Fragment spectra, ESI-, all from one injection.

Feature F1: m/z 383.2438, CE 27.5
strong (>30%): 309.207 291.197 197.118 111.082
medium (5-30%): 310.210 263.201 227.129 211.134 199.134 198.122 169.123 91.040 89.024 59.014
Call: Composition C21H35O6-; not identified further. Estimated probability 0.98.
Peaks: m/z 59.014 C2H3O2-; m/z 89.024 C3H5O3-; m/z 91.040 C3H7O3-; m/z 111.082 C7H11O-; m/z 169.123 C10H17O2-; m/z 197.118 C11H17O3-; m/z 199.134 C11H19O3-; m/z 211.134 C12H19O3-; m/z 227.129 C12H19O4-; m/z 263.201 C17H27O2-; m/z 291.197 C18H27O3- loss of C3H8O3; m/z 309.207 C18H29O4- loss of C3H6O2

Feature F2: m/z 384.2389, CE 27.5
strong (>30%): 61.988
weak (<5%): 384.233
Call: Composition C20H34NO6-; not identified further. Estimated probability 0.92.

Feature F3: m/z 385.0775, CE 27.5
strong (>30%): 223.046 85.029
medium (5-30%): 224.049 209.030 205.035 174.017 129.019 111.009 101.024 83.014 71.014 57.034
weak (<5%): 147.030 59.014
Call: C16H17O11-; most likely C16H18O11 as [M-H]-. No structure assigned. Class: Organooxygen compounds. Estimated probability 1.00.
Peaks: m/z 57.034 C3H5O-; m/z 59.014 C2H3O2-; m/z 71.014 C3H3O2-; m/z 83.014 C4H3O2-; m/z 85.029 C4H5O2-; m/z 101.024 C4H5O3-; m/z 111.009 C5H3O3-; m/z 129.019 C5H5O4-; m/z 147.030 C5H7O5-; m/z 205.035 C7H9O7-; m/z 209.030 C6H9O8-; m/z 223.046 C7H11O8-
Candidates for C16H18O11 [M-H]-, with the chance of each: COC(C(O)C(=O)O)C(O)C(OC(=O)C=Cc1ccc(O)c(O)c1)C(=O)O (in silico) (0.13); not listed (0.87)

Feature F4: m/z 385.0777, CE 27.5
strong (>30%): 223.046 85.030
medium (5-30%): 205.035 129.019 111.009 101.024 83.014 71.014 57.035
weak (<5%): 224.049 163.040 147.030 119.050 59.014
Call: C16H17O11-; most likely C16H18O11 as [M-H]-. No structure assigned. Class: Organooxygen compounds. Estimated probability 1.00.
Peaks: m/z 57.035 C3H5O-; m/z 71.014 C3H3O2-; m/z 83.014 C4H3O2-; m/z 85.030 C4H5O2-; m/z 101.024 C4H5O3-; m/z 111.009 C5H3O3-; m/z 119.050 C8H7O-; m/z 129.019 C5H5O4-; m/z 147.030 C5H7O5-; m/z 205.035 C7H9O7-; m/z 223.046 C7H11O8-
Candidates for C16H18O11 [M-H]-, with the chance of each: COC(C(O)C(=O)O)C(O)C(OC(=O)C=Cc1ccc(O)c(O)c1)C(=O)O (in silico) (0.13); not listed (0.87)

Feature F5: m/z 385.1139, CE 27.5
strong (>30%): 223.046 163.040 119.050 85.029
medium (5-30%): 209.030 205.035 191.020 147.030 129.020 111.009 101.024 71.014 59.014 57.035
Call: Composition C17H21O10-; not identified further. Estimated probability 0.94.
Peaks: m/z 57.035 C3H5O-; m/z 59.014 C2H3O2-; m/z 71.014 C3H3O2-; m/z 85.029 C4H5O2-; m/z 101.024 C4H5O3-; m/z 111.009 C5H3O3-; m/z 119.050 C8H7O-; m/z 129.020 C5H5O4-; m/z 147.030 C5H7O5-; m/z 163.040 C9H7O3-; m/z 191.020 C6H7O7-; m/z 205.035 C7H9O7-; m/z 209.030 C6H9O8-; m/z 223.046 C7H11O8-
Candidates for C15H18O8 [M+CH3COO]-, with the chance of each: O=C(O)C=Cc1ccc(OC2OC(CO)C(O)C(O)C2O)cc1 (0.17); O=C(O)C=Cc1ccccc1OC1OC(CO)C(O)C(O)C1O (0.10); not listed (0.73)

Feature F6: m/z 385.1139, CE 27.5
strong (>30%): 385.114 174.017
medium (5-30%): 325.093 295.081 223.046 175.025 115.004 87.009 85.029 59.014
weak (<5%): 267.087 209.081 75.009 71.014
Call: Composition C17H21O10-; not identified further. Estimated probability 0.95.
Peaks: m/z 59.014 C2H3O2-; m/z 71.014 C3H3O2-; m/z 75.009 C2H3O3-; m/z 85.029 C4H5O2-; m/z 87.009 C3H3O3-; m/z 115.004 C4H3O4-; m/z 174.017 C6H6O6-•; m/z 175.025 C6H7O6-; m/z 223.046 C7H11O8-; m/z 267.087 C13H15O6-; m/z 325.093 C15H17O8- loss of C2H4O2; m/z 385.114 C17H21O10- (precursor)

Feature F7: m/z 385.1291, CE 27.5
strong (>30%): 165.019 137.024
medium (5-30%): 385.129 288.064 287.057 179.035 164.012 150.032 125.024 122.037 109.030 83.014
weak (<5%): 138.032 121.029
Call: Composition C21H21O7-; not identified further. Estimated probability 1.00.
Peaks: m/z 83.014 C4H3O2-; m/z 109.030 C6H5O2-; m/z 121.029 C7H5O2-; m/z 122.037 C7H6O2-•; m/z 125.024 C6H5O3-; m/z 137.024 C7H5O3-; m/z 165.019 C8H5O4-; m/z 179.035 C9H7O4-; m/z 287.057 C15H11O6- loss of C6H10O; m/z 288.064 C15H12O6-•; m/z 385.129 C21H21O7- (precursor)

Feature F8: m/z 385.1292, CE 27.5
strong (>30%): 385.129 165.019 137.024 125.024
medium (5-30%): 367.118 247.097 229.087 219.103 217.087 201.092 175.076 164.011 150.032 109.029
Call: Composition C21H21O7-; not identified further. Estimated probability 0.97.
Peaks: m/z 109.029 C6H5O2-; m/z 125.024 C6H5O3-; m/z 137.024 C7H5O3-; m/z 150.032 C8H6O3-•; m/z 165.019 C8H5O4-; m/z 175.076 C11H11O2-; m/z 201.092 C13H13O2-; m/z 217.087 C13H13O3-; m/z 219.103 C13H15O3-; m/z 229.087 C14H13O3-; m/z 247.097 C14H15O4-; m/z 367.118 C21H19O6- loss of H2O; m/z 385.129 C21H21O7- (precursor)

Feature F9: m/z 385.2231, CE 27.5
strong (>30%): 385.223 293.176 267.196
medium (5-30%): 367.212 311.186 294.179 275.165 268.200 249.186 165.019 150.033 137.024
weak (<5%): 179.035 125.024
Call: Composition C20H33O7-; not identified further. Estimated probability 1.00.
Peaks: m/z 125.024 C6H5O3-; m/z 137.024 C7H5O3-; m/z 165.019 C8H5O4-; m/z 249.186 C16H25O2-; m/z 267.196 C16H27O3-; m/z 275.165 C17H23O3-; m/z 293.176 C17H25O4- loss of C3H8O3; m/z 311.186 C17H27O5- loss of C3H6O2; m/z 367.212 C20H31O6- loss of H2O; m/z 385.223 C20H33O7- (precursor)

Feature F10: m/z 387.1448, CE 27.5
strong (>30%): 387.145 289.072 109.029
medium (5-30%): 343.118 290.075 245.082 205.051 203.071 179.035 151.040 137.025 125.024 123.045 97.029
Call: C21H23O7-; most likely C21H24O7 as [M-H]-. No structure assigned. Class: Flavonoids. Estimated probability 0.99.
Peaks: m/z 97.029 C5H5O2-; m/z 109.029 C6H5O2-; m/z 123.045 C7H7O2-; m/z 125.024 C6H5O3-; m/z 137.025 C7H5O3-; m/z 151.040 C8H7O3-; m/z 179.035 C9H7O4-; m/z 203.071 C12H11O3-; m/z 205.051 C11H9O4-; m/z 245.082 C14H13O4-; m/z 289.072 C15H13O6- loss of C6H10O; m/z 343.118 C19H19O6- loss of C2H4O; m/z 387.145 C21H23O7- (precursor)

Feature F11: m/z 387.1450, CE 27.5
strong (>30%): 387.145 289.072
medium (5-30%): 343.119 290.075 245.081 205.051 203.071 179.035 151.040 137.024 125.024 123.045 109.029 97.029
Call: C21H23O7-; most likely C21H24O7 as [M-H]-. No structure assigned. Class: Flavonoids. Estimated probability 0.99.
Peaks: m/z 97.029 C5H5O2-; m/z 109.029 C6H5O2-; m/z 123.045 C7H7O2-; m/z 125.024 C6H5O3-; m/z 137.024 C7H5O3-; m/z 151.040 C8H7O3-; m/z 179.035 C9H7O4-; m/z 203.071 C12H11O3-; m/z 205.051 C11H9O4-; m/z 245.081 C14H13O4-; m/z 289.072 C15H13O6- loss of C6H10O; m/z 343.119 C19H19O6- loss of C2H4O; m/z 387.145 C21H23O7- (precursor)

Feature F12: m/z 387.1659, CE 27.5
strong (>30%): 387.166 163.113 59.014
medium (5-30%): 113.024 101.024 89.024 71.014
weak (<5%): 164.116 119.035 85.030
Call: C18H27O9-; most likely C18H28O9 as [M-H]-. No structure assigned. Class: Fatty Acyls. Estimated probability 0.98.
Peaks: m/z 59.014 C2H3O2-; m/z 71.014 C3H3O2-; m/z 89.024 C3H5O3-; m/z 101.024 C4H5O3-; m/z 113.024 C5H5O3-; m/z 119.035 C4H7O4-; m/z 163.113 C11H15O-; m/z 387.166 C18H27O9- (precursor)
Candidates for C18H28O9 [M-H]-, with the chance of each: 12:4+3O fatty acyl hexoside, O=C(O)CC1CCC(=O)C1CC=CCCOC1OC(CO)C(O)C(O)C1O (0.30); CC=CC(CC1C(=O)CCC1CC(=O)O)OC1OC(CO)C(O)C(O)C1O (0.07); beta-Glucopyranosyl-11-hydroxyjasmonic acid, CC(C=CCC1C(=O)CCC1CC(=O)O)OC1OC(CO)C(O)C(O)C1O (0.05); O=C(O)CC1CCC(=O)C1CC=CCCOC1C(CO)OC(O)C(O)C1O (0.04); CCC=CCC1C(=O)CC(OC2OC(CO)C(O)C(O)C2O)C1CC(=O)O (0.04); not listed (0.50)

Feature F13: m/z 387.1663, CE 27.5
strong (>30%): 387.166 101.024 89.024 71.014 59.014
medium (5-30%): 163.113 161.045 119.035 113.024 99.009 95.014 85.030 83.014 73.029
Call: C18H27O9-; most likely C18H28O9 as [M-H]-. No structure assigned. Class: Fatty Acyls. Estimated probability 0.96.
Peaks: m/z 59.014 C2H3O2-; m/z 71.014 C3H3O2-; m/z 73.029 C3H5O2-; m/z 83.014 C4H3O2-; m/z 85.030 C4H5O2-; m/z 89.024 C3H5O3-; m/z 95.014 C5H3O2-; m/z 99.009 C4H3O3-; m/z 101.024 C4H5O3-; m/z 113.024 C5H5O3-; m/z 119.035 C4H7O4-; m/z 161.045 C6H9O5-; m/z 163.113 C11H15O-; m/z 387.166 C18H27O9- (precursor)
Candidates for C18H28O9 [M-H]-, with the chance of each: 12:4+3O fatty acyl hexoside, O=C(O)CC1CCC(=O)C1CC=CCCOC1OC(CO)C(O)C(O)C1O (0.30); CC=CC(CC1C(=O)CCC1CC(=O)O)OC1OC(CO)C(O)C(O)C1O (0.07); beta-Glucopyranosyl-11-hydroxyjasmonic acid, CC(C=CCC1C(=O)CCC1CC(=O)O)OC1OC(CO)C(O)C(O)C1O (0.05); O=C(O)CC1CCC(=O)C1CC=CCCOC1C(CO)OC(O)C(O)C1O (0.04); CCC=CCC1C(=O)CC(OC2OC(CO)C(O)C(O)C2O)C1CC(=O)O (0.04); not listed (0.50)

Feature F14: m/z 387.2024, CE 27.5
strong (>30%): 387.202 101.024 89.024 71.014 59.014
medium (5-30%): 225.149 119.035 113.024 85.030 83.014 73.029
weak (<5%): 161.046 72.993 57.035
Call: Level 3: related to the [M-H]- ion of 2-(6-hydroxy-2,6-dimethylocta-2,7-dienoxy)-6-(hydroxymethyl)oxane-3,4,5-triol, C=CC(C)(O)CCC=C(C)COC1OC(CO)C(O)C(O)C1O, with +C3H4O (+56.0262 Da). Likely C19H32O8, observed as [M-H]-. The scaffold is a hypothesis.
Peaks: m/z 57.035 C3H5O-; m/z 59.014 C2H3O2-; m/z 71.014 C3H3O2-; m/z 72.993 C2HO3-; m/z 73.029 C3H5O2-; m/z 83.014 C4H3O2-; m/z 85.030 C4H5O2-; m/z 89.024 C3H5O3-; m/z 101.024 C4H5O3-; m/z 113.024 C5H5O3-; m/z 119.035 C4H7O4-; m/z 161.046 C6H9O5-; m/z 225.149 C13H21O3-; m/z 387.202 C19H31O8- (precursor)

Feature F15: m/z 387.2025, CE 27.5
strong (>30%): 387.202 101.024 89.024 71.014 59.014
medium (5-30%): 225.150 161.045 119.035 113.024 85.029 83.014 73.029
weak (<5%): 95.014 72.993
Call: Level 3: related to the [M-H]- ion of 2-(6-hydroxy-2,6-dimethylocta-2,7-dienoxy)-6-(hydroxymethyl)oxane-3,4,5-triol, C=CC(C)(O)CCC=C(C)COC1OC(CO)C(O)C(O)C1O, with +C3H4O (+56.0262 Da). Formula C19H32O8, [M-H]-.
Peaks: m/z 59.014 C2H3O2-; m/z 71.014 C3H3O2-; m/z 72.993 C2HO3-; m/z 73.029 C3H5O2-; m/z 83.014 C4H3O2-; m/z 85.029 C4H5O2-; m/z 89.024 C3H5O3-; m/z 95.014 C5H3O2-; m/z 101.024 C4H5O3-; m/z 113.024 C5H5O3-; m/z 119.035 C4H7O4-; m/z 161.045 C6H9O5-; m/z 225.150 C13H21O3-; m/z 387.202 C19H31O8- (precursor)

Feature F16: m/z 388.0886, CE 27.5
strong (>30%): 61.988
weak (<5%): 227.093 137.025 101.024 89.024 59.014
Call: Tentative composition C15H18NO11-. Estimated probability 0.59.

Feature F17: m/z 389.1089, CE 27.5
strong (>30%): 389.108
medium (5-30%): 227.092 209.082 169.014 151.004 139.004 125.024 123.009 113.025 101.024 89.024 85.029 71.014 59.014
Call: Composition C16H21O11-; not identified further. Estimated probability 1.00.
Peaks: m/z 59.014 C2H3O2-; m/z 71.014 C3H3O2-; m/z 85.029 C4H5O2-; m/z 89.024 C3H5O3-; m/z 101.024 C4H5O3-; m/z 113.025 C5H5O3-; m/z 125.024 C6H5O3-; m/z 169.014 C7H5O5-; m/z 209.082 C11H13O4-; m/z 227.092 C11H15O5-; m/z 389.108 C16H21O11- (precursor)

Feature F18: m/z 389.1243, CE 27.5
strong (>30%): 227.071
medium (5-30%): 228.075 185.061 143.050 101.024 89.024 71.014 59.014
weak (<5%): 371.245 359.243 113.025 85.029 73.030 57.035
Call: Level 3: C20H22O8 | [M-H]- | Piceid or isomer | OCC1OC(Oc2cc(O)cc(C=Cc3ccc(O)cc3)c2)C(O)C(O)C1O. (Stilbenes). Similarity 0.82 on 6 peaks.
Peaks: m/z 143.050 C10H7O-; m/z 185.061 C12H9O2-; m/z 227.071 C14H11O3-

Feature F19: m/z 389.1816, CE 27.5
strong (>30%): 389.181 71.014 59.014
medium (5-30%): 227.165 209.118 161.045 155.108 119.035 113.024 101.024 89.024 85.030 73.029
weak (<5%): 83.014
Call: C18H29O9-; most likely C18H30O9 as [M-H]-. No structure assigned. Class: Fatty Acyls. Estimated probability 0.97.
Peaks: m/z 59.014 C2H3O2-; m/z 71.014 C3H3O2-; m/z 73.029 C3H5O2-; m/z 83.014 C4H3O2-; m/z 85.030 C4H5O2-; m/z 89.024 C3H5O3-; m/z 101.024 C4H5O3-; m/z 113.024 C5H5O3-; m/z 119.035 C4H7O4-; m/z 155.108 C9H15O2-; m/z 161.045 C6H9O5-; m/z 209.118 C12H17O3-; m/z 227.165 C13H23O3-; m/z 389.181 C18H29O9- (precursor)

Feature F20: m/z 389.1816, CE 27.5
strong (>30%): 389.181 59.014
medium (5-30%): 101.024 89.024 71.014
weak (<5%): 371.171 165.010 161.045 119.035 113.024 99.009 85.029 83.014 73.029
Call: C18H29O9-; most likely C18H30O9 as [M-H]-. No structure assigned. Class: Prenol lipids. Estimated probability 0.99.
Peaks: m/z 59.014 C2H3O2-; m/z 71.014 C3H3O2-; m/z 85.029 C4H5O2-; m/z 89.024 C3H5O3-; m/z 101.024 C4H5O3-; m/z 113.024 C5H5O3-; m/z 119.035 C4H7O4-; m/z 389.181 C18H29O9- (precursor)

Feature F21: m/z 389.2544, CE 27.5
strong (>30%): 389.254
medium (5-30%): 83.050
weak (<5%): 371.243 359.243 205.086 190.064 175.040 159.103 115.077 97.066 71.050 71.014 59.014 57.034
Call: Composition C20H37O7-; not identified further. Estimated probability 0.99.
Peaks: m/z 57.034 C3H5O-; m/z 59.014 C2H3O2-; m/z 71.014 C3H3O2-; m/z 71.050 C4H7O-; m/z 83.050 C5H7O-; m/z 97.066 C6H9O-; m/z 115.077 C6H11O2-; m/z 159.103 C8H15O3-; m/z 175.040 C10H7O3-; m/z 190.064 C11H10O3-•; m/z 389.254 C20H37O7- (precursor)

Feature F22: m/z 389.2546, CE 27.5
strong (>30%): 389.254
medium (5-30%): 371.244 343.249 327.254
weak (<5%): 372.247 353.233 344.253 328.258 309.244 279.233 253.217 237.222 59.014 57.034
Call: Composition C20H37O7-; not identified further. Estimated probability 1.00.
Peaks: m/z 57.034 C3H5O-; m/z 59.014 C2H3O2-; m/z 237.222 C16H29O-; m/z 253.217 C16H29O2-; m/z 279.233 C18H31O2-; m/z 309.244 C19H33O3- loss of CH4O4; m/z 327.254 C19H35O4- loss of CH2O3; m/z 343.249 C19H35O5- loss of CH2O2; m/z 353.233 C20H33O5- loss of 2 H2O; m/z 371.244 C20H35O6- loss of H2O; m/z 389.254 C20H37O7- (precursor)

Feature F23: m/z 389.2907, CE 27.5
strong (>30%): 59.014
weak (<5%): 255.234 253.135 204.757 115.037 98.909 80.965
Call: Composition C21H41O6-; not identified further. Estimated probability 1.00.
Peaks: m/z 59.014 C2H3O2-

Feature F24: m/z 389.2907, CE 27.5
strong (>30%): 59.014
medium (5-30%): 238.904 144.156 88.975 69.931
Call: Composition C21H41O6-; not identified further. Estimated probability 0.94.
Peaks: m/z 59.014 C2H3O2-

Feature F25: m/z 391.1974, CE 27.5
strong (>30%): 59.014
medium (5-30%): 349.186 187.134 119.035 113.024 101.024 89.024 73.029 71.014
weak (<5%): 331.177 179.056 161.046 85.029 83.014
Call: Composition C18H31O9-; not identified further. Class: Fatty Acyls. Estimated probability 1.00.
Peaks: m/z 59.014 C2H3O2-; m/z 71.014 C3H3O2-; m/z 73.029 C3H5O2-; m/z 89.024 C3H5O3-; m/z 101.024 C4H5O3-; m/z 113.024 C5H5O3-; m/z 119.035 C4H7O4-; m/z 161.046 C6H9O5-; m/z 187.134 C10H19O3-; m/z 349.186 C16H29O8- loss of C2H2O

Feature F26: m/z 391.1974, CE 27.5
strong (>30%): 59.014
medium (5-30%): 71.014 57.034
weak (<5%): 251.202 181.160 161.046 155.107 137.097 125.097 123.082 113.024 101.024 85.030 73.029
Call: Composition C18H31O9-; not identified further. Class: Fatty Acyls. Estimated probability 1.00.
Peaks: m/z 57.034 C3H5O-; m/z 59.014 C2H3O2-; m/z 71.014 C3H3O2-; m/z 101.024 C4H5O3-

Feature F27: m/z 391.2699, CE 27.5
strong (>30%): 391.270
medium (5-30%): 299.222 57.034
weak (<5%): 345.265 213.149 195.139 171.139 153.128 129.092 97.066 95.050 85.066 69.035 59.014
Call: Tentative composition C20H39O7-. Estimated probability 0.58.
Peaks: m/z 57.034 C3H5O-; m/z 59.014 C2H3O2-; m/z 69.035 C4H5O-; m/z 85.066 C5H9O-; m/z 95.050 C6H7O-; m/z 97.066 C6H9O-; m/z 129.092 C7H13O2-; m/z 153.128 C10H17O-; m/z 171.139 C10H19O2-; m/z 195.139 C12H19O2-; m/z 213.149 C12H21O3-; m/z 299.222 C17H31O4- loss of C3H8O3; m/z 345.265 C19H37O5- loss of CH2O2; m/z 391.270 C20H39O7- (precursor)

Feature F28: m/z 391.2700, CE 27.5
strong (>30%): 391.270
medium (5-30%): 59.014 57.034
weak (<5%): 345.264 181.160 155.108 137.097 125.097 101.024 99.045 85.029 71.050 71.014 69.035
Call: Tentative composition C20H39O7-. Estimated probability 0.87.
Peaks: m/z 57.034 C3H5O-; m/z 59.014 C2H3O2-; m/z 69.035 C4H5O-; m/z 71.014 C3H3O2-; m/z 71.050 C4H7O-; m/z 85.029 C4H5O2-; m/z 99.045 C5H7O2-; m/z 101.024 C4H5O3-; m/z 125.097 C8H13O-; m/z 137.097 C9H13O-; m/z 155.108 C9H15O2-; m/z 181.160 C12H21O-; m/z 345.264 C19H37O5- loss of CH2O2; m/z 391.270 C20H39O7- (precursor)

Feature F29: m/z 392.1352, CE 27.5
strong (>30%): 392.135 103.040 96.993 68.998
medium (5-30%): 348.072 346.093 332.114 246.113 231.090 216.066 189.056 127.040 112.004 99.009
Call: Composition C19H22NO8-; not identified further. Estimated probability 0.98.
Peaks: m/z 68.998 C3HO2-; m/z 96.993 C4HO3-; m/z 99.009 C4H3O3-; m/z 103.040 C4H7O3-; m/z 112.004 C4H2NO3-; m/z 127.040 C6H7O3-; m/z 189.056 C11H9O3-; m/z 216.066 C12H10NO3-; m/z 231.090 C13H13NO3-•; m/z 246.113 C14H16NO3-; m/z 332.114 C17H18NO6- loss of C2H4O2; m/z 346.093 C17H16NO7- loss of C2H6O; m/z 392.135 C19H22NO8- (precursor)

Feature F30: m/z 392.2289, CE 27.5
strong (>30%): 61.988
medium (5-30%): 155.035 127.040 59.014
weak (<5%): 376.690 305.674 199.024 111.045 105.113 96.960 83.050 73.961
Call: Level 4: C18H34NO8-.
Peaks: m/z 59.014 C2H3O2-; m/z 111.045 C6H7O2-; m/z 127.040 C6H7O3-; m/z 155.035 C7H7O4-; m/z 199.024 C8H7O6-

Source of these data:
Organism listed for the study: Saraca dives
Mass spectrometer: Q Exactive
Dataset: Reference metabolome of Saraca dives, several tissues, redundant spectra removed
